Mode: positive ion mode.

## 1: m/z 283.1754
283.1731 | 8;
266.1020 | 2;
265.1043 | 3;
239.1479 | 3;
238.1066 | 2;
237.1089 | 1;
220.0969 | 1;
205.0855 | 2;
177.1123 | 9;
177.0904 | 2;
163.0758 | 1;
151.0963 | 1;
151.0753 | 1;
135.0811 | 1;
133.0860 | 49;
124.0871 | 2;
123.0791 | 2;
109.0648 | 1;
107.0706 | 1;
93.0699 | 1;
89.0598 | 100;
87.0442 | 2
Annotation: Neutral formula C12H26O7 ([M+H]+); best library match Hexaethylene glycol, SMILES OCCOCCOCCOCCOCCOCCO. A positional isomer or stereoisomer could give the same spectrum. Retention time: 2.6 min.
Peaks: m/z 87.0442 C4H7O2+; m/z 89.0598 C4H9O2+; m/z 151.0963 C6H15O4+; m/z 177.1123 C8H17O4+; m/z 283.1731 C12H27O7+ (precursor)

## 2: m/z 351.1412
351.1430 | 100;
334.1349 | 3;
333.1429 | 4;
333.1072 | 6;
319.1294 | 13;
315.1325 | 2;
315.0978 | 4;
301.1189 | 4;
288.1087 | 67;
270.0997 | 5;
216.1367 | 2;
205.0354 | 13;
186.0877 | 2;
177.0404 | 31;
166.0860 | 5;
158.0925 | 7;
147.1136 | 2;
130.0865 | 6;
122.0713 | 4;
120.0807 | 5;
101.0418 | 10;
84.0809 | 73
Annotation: C14H27N2O4S2+; most likely C14H26N2O4S2 as [M+H]+. No structure assigned. (p = 0.90). Retention time: 2.6 min.
Peaks: m/z 84.0809 C5H10N+; m/z 101.0418 C5H9S+; m/z 120.0807 C8H10N+; m/z 130.0865 C6H12NO2+; m/z 166.0860 C9H12NO2+; m/z 177.0404 C7H13OS2+; m/z 205.0354 C8H13O2S2+; m/z 288.1087 C13H22NO2S2+ loss of CH5NO2; m/z 351.1430 C14H27N2O4S2+ (precursor)

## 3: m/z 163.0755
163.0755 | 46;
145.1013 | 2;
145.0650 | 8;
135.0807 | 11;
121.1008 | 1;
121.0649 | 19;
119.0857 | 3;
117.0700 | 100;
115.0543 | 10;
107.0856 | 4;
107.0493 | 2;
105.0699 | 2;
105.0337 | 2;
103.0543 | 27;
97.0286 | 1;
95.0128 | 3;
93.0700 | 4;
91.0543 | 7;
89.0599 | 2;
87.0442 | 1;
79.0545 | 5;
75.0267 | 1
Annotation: Composition C10H11O2+; not identified further. Possibly formed in the source. (p = 0.93). Retention time: 2.7 min.
Peaks: m/z 79.0545 C6H7+ loss of C4H4O2; m/z 91.0543 C7H7+ loss of C3H4O2; m/z 103.0543 C8H7+ loss of C2H4O2; m/z 107.0856 C8H11+ loss of C2O2; m/z 115.0543 C9H7+ loss of CH4O2; m/z 117.0700 C9H9+ loss of CH2O2; m/z 121.0649 C8H9O+ loss of C2H2O; m/z 135.0807 C9H11O+ loss of CO; m/z 145.0650 C10H9O+ loss of H2O; m/z 163.0755 C10H11O2+ (precursor)

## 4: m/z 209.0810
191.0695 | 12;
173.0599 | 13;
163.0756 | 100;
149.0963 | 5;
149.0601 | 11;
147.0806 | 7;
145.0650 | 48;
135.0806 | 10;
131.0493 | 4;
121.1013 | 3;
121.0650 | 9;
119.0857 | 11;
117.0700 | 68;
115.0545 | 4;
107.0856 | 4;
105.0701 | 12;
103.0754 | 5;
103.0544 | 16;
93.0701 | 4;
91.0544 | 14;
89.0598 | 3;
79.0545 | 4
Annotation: Composition C11H13O4+; not identified further. (p = 0.99). Retention time: 2.7 min.
Peaks: m/z 91.0544 C7H7+; m/z 103.0544 C8H7+; m/z 105.0701 C8H9+; m/z 117.0700 C9H9+ loss of C2H4O4; m/z 119.0857 C9H11+ loss of C2H2O4; m/z 121.0650 C8H9O+ loss of C3H4O3; m/z 131.0493 C9H7O+ loss of C2H6O3; m/z 135.0806 C9H11O+ loss of C2H2O3; m/z 145.0650 C10H9O+ loss of CH2O2 + H2O; m/z 147.0806 C10H11O+ loss of CH2O3; m/z 149.0601 C9H9O2+ loss of C2H4O2; m/z 163.0756 C10H11O2+ loss of CH2O2; m/z 173.0599 C11H9O2+ loss of 2 H2O; m/z 191.0695 C11H11O3+ loss of H2O

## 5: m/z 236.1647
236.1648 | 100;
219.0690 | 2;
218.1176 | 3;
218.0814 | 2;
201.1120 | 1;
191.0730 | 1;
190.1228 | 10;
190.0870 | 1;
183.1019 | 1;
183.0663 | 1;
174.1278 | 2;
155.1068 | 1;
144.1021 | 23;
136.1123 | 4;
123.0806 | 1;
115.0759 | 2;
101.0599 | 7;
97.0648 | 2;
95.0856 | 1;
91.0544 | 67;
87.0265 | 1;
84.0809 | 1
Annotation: Composition C14H22NO2+; not identified further. (p = 0.99). Retention time: 2.7 min.
Chance of each structure for C14H22NO2 [M]+: 0.17 C[N+](C)(CCCCC(=O)O)Cc1ccccc1 (in silico); 0.83 other
Peaks: m/z 91.0544 C7H7+; m/z 101.0599 C5H9O2+; m/z 136.1123 C9H14N+; m/z 144.1021 C7H14NO2+ loss of C7H8; m/z 190.1228 C12H16NO+ loss of C2H6O; m/z 236.1648 C14H22NO2+ (precursor)

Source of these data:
Source: Pseudo-nitzschia cuspidata
Instrument: Q Exactive
Run details: treatment: jasmonic acid; method: Q Exactive
Title: 220420 PcuspJA EnvMetabOrbi
